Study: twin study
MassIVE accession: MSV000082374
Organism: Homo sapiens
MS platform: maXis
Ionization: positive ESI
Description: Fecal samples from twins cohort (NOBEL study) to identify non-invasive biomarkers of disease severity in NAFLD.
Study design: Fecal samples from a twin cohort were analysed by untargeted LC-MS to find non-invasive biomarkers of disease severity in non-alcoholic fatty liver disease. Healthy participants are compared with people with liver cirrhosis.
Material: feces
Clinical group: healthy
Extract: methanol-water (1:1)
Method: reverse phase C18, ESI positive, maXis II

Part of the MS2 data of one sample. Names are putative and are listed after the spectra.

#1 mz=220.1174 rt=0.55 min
220.1180	100	C9H18NO5+ (precursor)
90.0546	81	C3H8NO2+
202.1066	42	C9H16NO4+ (loss of H2O)
116.0331	27	C4H6NO3+
98.0227	19	C4H4NO2+
184.0950	15	C9H14NO3+ (loss of 2 H2O)
86.0965	13
173.1325	10
185.1035	10
132.1017	9
124.0757	9	C7H10NO+ (loss of C2H8O4)
174.1310	8
91.0539	8
128.0830	7
90.0327	7
127.0834	6
95.0582	5
132.0490	5
119.0611	4
161.0461	4
175.1204	4
84.0451	4
#2 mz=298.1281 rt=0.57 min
234.1120	100	C13H16NO3+ (loss of CH2O2 + H2O)
280.1175	77	C14H18NO5+ (loss of H2O)
262.1110	58
120.0817	33
132.0808	30	C9H10N+
131.0553	20
91.0536	18	C7H7+
198.0867	18	C10H14O4+•
87.0303	18
235.1126	17
281.1173	15
81.0452	15
103.0545	14	C8H7+
162.0873	14
156.0824	13
134.0968	13	C9H12N+
298.1292	12	C14H20NO6+ (precursor)
114.0528	12
163.0426	10
166.0779	10	C13H10+•
266.1326	9
249.1510	9
#3 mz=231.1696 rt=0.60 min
231.1701	100	C11H23N2O3+ (precursor)
129.1014	16	C6H13N2O+
84.0804	10	C5H10N+
130.0860	10	C6H12NO2+
168.1380	9	C10H18NO+ (loss of CH5NO2)
213.1582	9	C11H21N2O2+ (loss of H2O)
147.1129	8	C6H15N2O2+ (loss of C5H8O)
187.1444	4	C9H19N2O2+ (loss of C2H4O)
86.0957	4	C5H12N+
215.1411	3
214.1415	3
85.0638	3	C5H9O+
85.0855	3
169.1321	3	C9H17N2O+ (loss of C2H6O2)
130.1051	2
132.1022	2	C6H14NO2+ (loss of C5H9NO)
112.0941	2
212.1033	2
224.1059	2
150.0547	2
148.1148	2
214.1577	2
#4 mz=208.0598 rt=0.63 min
162.0547	100	C9H8NO2+ (loss of CH2O2)
190.0498	21	C10H8NO3+ (loss of H2O)
144.0435	12	C9H6NO+ (loss of CH2O2 + H2O)
208.0620	10	C10H10NO4+ (precursor)
163.0564	7
145.0481	2
148.0390	2
#5 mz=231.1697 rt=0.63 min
231.1702	100	C11H23N2O3+ (precursor)
129.1019	60	C6H13N2O+
84.0796	50	C5H10N+
147.1138	40
168.1379	22	C10H18NO+ (loss of CH5NO2)
86.0957	16	C5H12N+
85.0636	16	C5H9O+
213.1583	14	C11H21N2O2+ (loss of H2O)
214.1503	9
215.1296	7
187.1324	6	C10H19O3+ (loss of CH4N2)
100.0751	5	C5H10NO+
112.0751	5	C6H10NO+
130.0888	5
162.0455	5
150.0813	4
102.0869	4
212.0948	4
116.0434	4
174.1045	4
135.0344	3
149.9822	3
#6 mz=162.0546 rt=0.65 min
162.0546	100	C9H8NO2+ (precursor)
144.0439	23	C9H6NO+ (loss of H2O)
134.0572	8
116.0487	7	C8H6N+ (loss of CH2O2)
134.9946	6
91.0539	5	C7H7+ (loss of C2HNO2)
145.0462	4
136.0715	4
86.9550	3
153.0211	3
136.9025	2
#7 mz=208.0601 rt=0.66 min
162.0544	100	C9H8NO2+ (loss of CH2O2)
190.0515	15
208.0596	13	C10H10NO4+ (precursor)
163.0589	8
144.0430	8	C9H6NO+ (loss of CH2O2 + H2O)
134.0586	4
166.0997	2
#8 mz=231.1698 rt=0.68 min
231.1707	100	C11H23N2O3+ (precursor)
86.0967	75	C5H12N+
147.1130	11	C6H15N2O2+ (loss of C5H8O)
129.1029	9	C6H13N2O+
84.0800	8	C5H10N+
214.1429	7	C11H20NO3+ (loss of NH3)
168.1349	6
185.1669	5
130.0901	5
185.1275	4	C9H17N2O2+ (loss of C2H6O)
132.0992	4
194.1149	3
215.1397	3	C10H19N2O3+ (loss of CH4)
85.0642	3	C5H9O+
87.1088	3
210.1259	3
167.0270	3
191.9759	3
118.0838	3
143.0686	3
150.0604	3
188.1157	3
#9 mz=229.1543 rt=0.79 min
116.0696	100	C5H10NO2+
229.1538	98	C11H21N2O3+ (precursor)
86.0967	65	C5H12N+
183.1104	11
87.1012	9
168.1368	7	C10H18NO+ (loss of CH3NO2)
204.9992	7
95.0849	6	C7H11+
192.0717	6
138.1271	6	C9H16N+ (loss of C2H5NO3)
207.0520	5
210.1181	5
94.0652	5	C6H8N+
132.1009	5	C6H14NO2+ (loss of C5H7NO)
184.0982	5
129.1015	4	C6H13N2O+
198.1172	4
111.0323	4
158.0175	4
114.0919	4
146.9626	4
171.0940	4
#10 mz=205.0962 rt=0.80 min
188.0710	100	C11H10NO2+ (loss of NH3)
146.0603	58	C9H8NO+ (loss of C2H5NO)
118.0640	33	C8H8N+ (loss of C3H5NO2)
143.0735	11	C10H9N+•
144.0805	9	C10H10N+ (loss of CH3NO2)
159.0917	9	C10H11N2+ (loss of CH2O2)
132.0814	8	C9H10N+ (loss of C2H3NO2)
189.0735	6
205.0969	6	C11H13N2O2+ (precursor)
130.0634	5
117.0367	4
190.0843	4
115.0532	4	C9H7+ (loss of C2H6N2O2)
119.0469	3
170.0677	3
160.0807	3
98.9749	3
117.0619	3
159.0723	3
142.0668	2
147.0669	2
181.0297	2
#11 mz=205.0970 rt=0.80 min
188.0708	100	C11H10NO2+ (loss of NH3)
146.0597	21	C9H8NO+ (loss of C2H5NO)
189.0740	12
118.0658	11	C8H8N+ (loss of C3H5NO2)
205.0971	7	C11H13N2O2+ (precursor)
144.0829	6
170.0595	5	C11H8NO+ (loss of H2O + NH3)
132.0800	4	C9H10N+ (loss of C2H3NO2)
159.0926	3
143.0718	2
115.0541	2	C9H7+ (loss of C2H6N2O2)
130.0642	2	C9H8N+ (loss of C2H5NO2)
#12 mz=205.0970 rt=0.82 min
188.0705	100	C11H10NO2+ (loss of NH3)
146.0599	20	C9H8NO+ (loss of C2H5NO)
189.0739	11
118.0646	8	C8H8N+ (loss of C3H5NO2)
205.0979	7	C11H13N2O2+ (precursor)
144.0805	7	C10H10N+ (loss of CH3NO2)
159.0918	6	C10H11N2+ (loss of CH2O2)
132.0802	4	C9H10N+ (loss of C2H3NO2)
143.0715	3
117.0559	2
115.0548	2
170.0594	2	C11H8NO+ (loss of H2O + NH3)
142.0664	2
#13 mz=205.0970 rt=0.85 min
188.0705	100	C11H10NO2+ (loss of NH3)
146.0595	36	C9H8NO+ (loss of C2H5NO)
118.0648	21	C8H8N+ (loss of C3H5NO2)
189.0733	12
144.0798	10	C10H10N+ (loss of CH3NO2)
143.0720	10
132.0789	8
159.0924	6
205.0965	6	C11H13N2O2+ (precursor)
142.0653	5	C10H8N+ (loss of CH5NO2)
130.0643	5	C9H8N+ (loss of C2H5NO2)
115.0552	5
147.0620	4
170.0596	4	C11H8NO+ (loss of H2O + NH3)
117.0563	2
#14 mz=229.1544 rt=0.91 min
116.0709	100	C5H10NO2+
86.0960	85	C5H12N+
229.1548	47	C11H21N2O3+ (precursor)
87.1007	6
184.0985	5
172.1097	4
102.0587	4
187.0000	3
120.0918	3
91.0482	3
190.0027	3
84.0440	3
213.1627	3
204.9701	3
98.0599	3
124.0357	3
75.0545	3
138.0922	2
149.9561	2
183.1206	2
117.0743	2
80.0568	2
#15 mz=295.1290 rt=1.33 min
166.0858	100	C9H12NO2+ from *NC(Cc1ccccc1)C(=O)O
136.0731	65
120.0786	40
295.1302	30	C14H19N2O5+ (precursor)
232.0937	26
167.0926	15	C9H13NO2+•
278.1024	14	C14H16NO5+ (loss of NH3)
249.1646	13
266.1361	12
84.0432	11	C4H6NO+
119.0465	9
176.0676	9
220.1535	8
81.0317	7
130.0868	7	C6H12NO2+
149.0568	7
278.1497	7
132.1004	7	C6H14NO2+
227.1120	7
253.1060	7	C13H17O5+ (loss of CH2N2)
180.0910	6
89.0620	6
#16 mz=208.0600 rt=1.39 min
162.0543	100	C9H8NO2+ (loss of CH2O2)
208.0600	74	C10H10NO4+ (precursor)
163.0597	11
144.0422	5
136.0759	3
84.0798	3
159.8842	2
110.0601	2
206.0595	2
167.0558	2
164.0767	2
#17 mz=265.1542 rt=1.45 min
120.0798	100	C8H10N+
265.1548	49	C14H21N2O3+ (precursor)
118.0841	18
219.1376	14
256.1688	14
209.0853	12
244.9870	11
86.0951	11	C5H12N+
228.0645	9
257.1584	9
143.0809	8	C6H11N2O2+
143.1188	8
84.0793	8
103.0543	8	C8H7+
176.0529	8
116.0705	8	C5H10NO2+
121.0825	8
179.1090	8
232.0993	7
93.0706	7	C7H9+
150.9658	7
156.0729	7
#18 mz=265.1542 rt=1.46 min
265.1540	100	C14H21N2O3+ (precursor)
120.0803	87	C8H10N+
219.1482	14	C13H19N2O+ (loss of CH2O2)
121.0818	12
209.0738	8
263.1715	7
215.1365	7
216.1378	6
179.1056	6	C11H15O2+ (loss of C3H6N2O)
241.1132	6
119.0878	4
153.0664	4	C7H9N2O2+
174.1517	4
108.0716	4
179.1458	4
181.0081	4
240.9970	4
96.0446	4	C5H6NO+
162.9658	4
105.0664	4	C3H9N2O2+
142.0999	3
247.1149	3
#19 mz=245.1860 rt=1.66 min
84.0798	100	C5H10N+
245.1855	87	C12H25N2O3+ (precursor)
86.0970	86	C5H12N+
129.1022	43	C6H13N2O+
147.1127	37	C6H15N2O2+ (loss of C6H10O)
130.0840	27
183.0058	10
227.1749	8	C12H23N2O2+ (loss of H2O)
162.0719	7
182.1585	7
152.0719	7
101.1061	7	C5H13N2+
94.0559	6
99.0810	6	C6H11O+
132.0995	6
162.0225	6
183.1586	6
133.1013	5
111.0886	5
211.1448	4
209.1629	3	C12H21N2O+ (loss of 2 H2O)
#20 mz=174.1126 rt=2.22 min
128.1069	100	C7H14NO+ (loss of CH2O2)
86.0957	54	C5H12N+ (loss of C3H4O3)
132.1018	32	C6H14NO2+ (loss of C2H2O)
156.1019	29	C8H14NO2+ (loss of H2O)
129.1078	11
174.1089	7
143.0617	6
150.9696	5
133.1063	4
167.9719	4
127.0924	4
115.0799	3
132.0457	3
144.9992	3
157.1124	3
#21 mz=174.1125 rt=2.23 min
128.1063	100	C7H14NO+ (loss of CH2O2)
86.0966	64	C5H12N+ (loss of C3H4O3)
132.1017	35	C6H14NO2+ (loss of C2H2O)
156.1006	10	C8H14NO2+ (loss of H2O)
174.1120	8	C8H16NO3+ (precursor)
129.1107	7
#22 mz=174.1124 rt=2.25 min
128.1070	100	C7H14NO+ (loss of CH2O2)
86.0963	89	C5H12N+ (loss of C3H4O3)
132.0999	46
174.1140	18
129.1132	9
87.1009	6
156.1066	6
152.0608	3
97.0641	3
131.9334	2
155.0465	2
#23 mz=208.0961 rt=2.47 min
120.0799	100	C8H10N+ phenylalanine immonium
166.0857	49	C9H12NO2+ (loss of C2H2O)
162.0907	31	C10H12NO+ (loss of CH2O2)
121.0834	10
167.0883	8
103.0535	5	C8H7+
131.0527	4
121.1056	4
121.0638	3
208.0971	3	C11H14NO3+ (precursor)
163.0889	3
120.0549	3
149.0654	2
#24 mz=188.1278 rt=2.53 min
86.0965	100	C5H12N+
142.1221	40	C8H16NO+ (loss of CH2O2)
132.1013	36	C6H14NO2+ (loss of C3H4O)
87.1014	5
188.1246	5
170.1135	5
143.1245	4
133.1026	3
142.0309	2
#25 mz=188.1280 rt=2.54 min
86.0964	100	C5H12N+
132.1014	77	C6H14NO2+ (loss of C3H4O)
142.1226	71	C8H16NO+ (loss of CH2O2)
188.1286	11	C9H18NO3+ (precursor)
170.1158	11	C9H16NO2+ (loss of H2O)
87.1012	10
143.1270	9
133.1034	8
179.0953	3
129.9797	2
176.0701	2
177.0662	2

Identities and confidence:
1 (220.1174): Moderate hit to pantothenic acid, CC(C)(CO)C(O)C(=O)NCCC(=O)O; C9H17NO5 as [M+H]+. The formula is firmer than the structure.
2 (298.1281): Likely formula C14H19NO6 ([M+H]+, ion C14H20NO6+). Likely class: Carboxylic acids and derivatives.
Possible structures for C14H19NO6 [M+H]+ (probability): 0.24 O=C(O)C(Cc1ccccc1)NCC1(O)OCC(O)C1O | 0.19 O=C(O)C(Cc1ccccc1)NCC(=O)C(O)C(O)CO | 0.57 other
3 (231.1696): Likely formula C11H22N2O3 ([M+H]+, ion C11H23N2O3+).
Possible structures for C11H22N2O3 [M+H]+ (probability): 0.17 6-amino-2-(3-methylbutanoylamino)hexanoic acid, CC(C)CC(=O)NC(CCCCN)C(=O)O | 0.05 2-amino-6-(pentanoylamino)hexanoic acid, CCCCC(=O)NCCCCC(N)C(=O)O (in silico) | 0.04 Lys-C5:0, CCCCC(=O)NC(CCCCN)C(=O)O (in silico) | 0.74 other
4 (208.0598): Likely formula C10H9NO4 ([M+H]+, ion C10H10NO4+).
Possible structures for C10H9NO4 [M+H]+ (probability): 0.08 2-(6-hydroxy-2-oxo-1,3-dihydroindol-3-yl)acetic acid, O=C(O)CC1C(=O)Nc2cc(O)ccc21 | 0.07 2-(7-hydroxy-2-oxo-1,3-dihydroindol-3-yl)acetic acid, O=C(O)CC1C(=O)Nc2c(O)cccc21 | 0.05 2-(5-hydroxy-2-oxo-1,3-dihydroindol-3-yl)acetic acid, O=C(O)CC1C(=O)Nc2ccc(O)cc21 (in silico) | 0.80 other
5 (231.1697): Likely formula C11H22N2O3 ([M+H]+, ion C11H23N2O3+). Likely class: Carboxylic acids and derivatives.
Possible structures for C11H22N2O3 [M+H]+ (probability): 0.12 6-amino-2-(3-methylbutanoylamino)hexanoic acid, CC(C)CC(=O)NC(CCCCN)C(=O)O | 0.12 Lys-C5:0, CCCCC(=O)NC(CCCCN)C(=O)O (in silico) | 0.03 2-amino-6-(pentanoylamino)hexanoic acid, CCCCC(=O)NCCCCC(N)C(=O)O (in silico) | 0.73 other
6 (162.0546): Composition C9H8NO2+; not identified further. May be an in-source fragment.
7 (208.0601): Likely formula C10H9NO4 ([M+H]+, ion C10H10NO4+).
Possible structures for C10H9NO4 [M+H]+ (probability): 0.08 2-(6-hydroxy-2-oxo-1,3-dihydroindol-3-yl)acetic acid, O=C(O)CC1C(=O)Nc2cc(O)ccc21 | 0.07 2-(7-hydroxy-2-oxo-1,3-dihydroindol-3-yl)acetic acid, O=C(O)CC1C(=O)Nc2c(O)cccc21 | 0.05 2-(5-hydroxy-2-oxo-1,3-dihydroindol-3-yl)acetic acid, O=C(O)CC1C(=O)Nc2ccc(O)cc21 (in silico) | 0.80 other
8 (231.1698): Likely formula C11H22N2O3 ([M+H]+, ion C11H23N2O3+).
9 (229.1543): Likely formula C11H20N2O3 ([M+H]+, ion C11H21N2O3+). Likely class: Carboxylic acids and derivatives.
Possible structures for C11H20N2O3 [M+H]+ (probability): 0.19 H-Ile-Pro-OH, CCC(C)C(N)C(=O)N1CCCC1C(=O)O | 0.14 Leucylproline, CC(C)CC(N)C(=O)N1CCCC1C(=O)O | 0.67 other
10 (205.0962): Putatively Tryptophan (C11H12N2O2, [M+H]+): NC(Cc1c[nH]c2ccccc12)C(=O)O Alternative with the same formula: O=C(O)CNCc1c[nH]c2ccccc12.
11 (205.0970): [M+H]+, C11H12N2O2, NC(Cc1c[nH]c2ccccc12)C(=O)O, Tryptophan [level 2] The spectrum does not separate it from O=C(O)CNCc1c[nH]c2ccccc12. Belongs to Organoheterocyclic compounds > Indoles and derivatives.
12 (205.0970): [M+H]+, C11H12N2O2, NC(Cc1c[nH]c2ccccc12)C(=O)O, Tryptophan [level 2] The spectrum does not separate it from O=C(O)CNCc1c[nH]c2ccccc12.
13 (205.0970): Tryptophan, C11H12N2O2, [M+H]+, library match (level 2). SMILES NC(Cc1c[nH]c2ccccc12)C(=O)O Could also be O=C(O)CNCc1c[nH]c2ccccc12.
14 (229.1544): Likely formula C11H20N2O3 ([M+H]+, ion C11H21N2O3+).
Possible structures for C11H20N2O3 [M+H]+ (probability): 0.18 H-Ile-Pro-OH, CCC(C)C(N)C(=O)N1CCCC1C(=O)O | 0.14 Leucylproline, CC(C)CC(N)C(=O)N1CCCC1C(=O)O | 0.68 other
15 (295.1290): Glutamylphenylalanine, NC(CCC(=O)NC(Cc1ccccc1)C(=O)O)C(=O)O; C14H18N2O5, [M+H]+. No standard was run. Likely class: Carboxylic acids and derivatives.
Possible structures for C14H18N2O5 [M+H]+ (probability): 1.00 Glutamylphenylalanine, NC(CCC(=O)NC(Cc1ccccc1)C(=O)O)C(=O)O | 0.00 other
16 (208.0600): Likely formula C10H9NO4 ([M+H]+, ion C10H10NO4+).
Possible structures for C10H9NO4 [M+H]+ (probability): 0.14 2-(7-hydroxy-2-oxo-1,3-dihydroindol-3-yl)acetic acid, O=C(O)CC1C(=O)Nc2c(O)cccc21 | 0.05 2-(6-hydroxy-2-oxo-1,3-dihydroindol-3-yl)acetic acid, O=C(O)CC1C(=O)Nc2cc(O)ccc21 | 0.03 2-(5-hydroxy-2-oxo-1,3-dihydroindol-3-yl)acetic acid, O=C(O)CC1C(=O)Nc2ccc(O)cc21 (in silico) | 0.78 other
17 (265.1542): Likely formula C14H20N2O3 ([M+H]+, ion C14H21N2O3+). Likely class: Carboxylic acids and derivatives.
18 (265.1542): Likely formula C14H20N2O3 ([M+H]+, ion C14H21N2O3+).
Possible structures for C14H20N2O3 [M+H]+ (probability): 0.31 Phenylalanylvaline, CC(C)C(NC(=O)C(N)Cc1ccccc1)C(=O)O | 0.69 other
19 (245.1860): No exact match. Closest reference: Lys-C4:0, CCCC(=O)NC(CCCCN)C(=O)O ([M+H]+ 217.1547), shifted by +28.0313 (+C2H4). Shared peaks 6, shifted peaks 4. Ion C12H25N2O3+, neutral C12H24N2O3. The link is tentative.
20 (174.1126): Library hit: N-acetyl-l-leucine; C8H15NO3; [M+H]+; CC(=O)NC(CC(C)C)C(=O)O. Stereochemistry is not determined.
21 (174.1125): C8H15NO3, seen as [M+H]+. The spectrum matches N-acetyl-l-leucine, CC(=O)NC(CC(C)C)C(=O)O (MSI level 2). Could also be N-Acetyl-D-allo-isoleucine (CCC(C)C(NC(C)=O)C(=O)O). (Carboxylic acids and derivatives)
22 (174.1124): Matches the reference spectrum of N-acetyl-l-leucine. Formula C8H15NO3, ion [M+H]+, structure CC(=O)NC(CC(C)C)C(=O)O. The isomer N-Acetyl-D-allo-isoleucine (CCC(C)C(NC(C)=O)C(=O)O) fits about as well.
23 (208.0961): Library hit: N-acetylphenylalanine; C11H13NO3; [M+H]+; CC(=O)NC(Cc1ccccc1)C(=O)O.
24 (188.1278): Likely formula C9H17NO3 ([M+H]+, ion C9H18NO3+). Likely class: Carboxylic acids and derivatives.
Possible structures for C9H17NO3 [M+H]+ (probability): 0.21 4-methyl-2-(propanoylamino)pentanoic acid, CCC(=O)NC(CC(C)C)C(=O)O | 0.79 other
25 (188.1280): Likely formula C9H17NO3 ([M+H]+, ion C9H18NO3+). Likely class: Carboxylic acids and derivatives.
Possible structures for C9H17NO3 [M+H]+ (probability): 0.21 4-methyl-2-(propanoylamino)pentanoic acid, CCC(=O)NC(CC(C)C)C(=O)O | 0.79 other
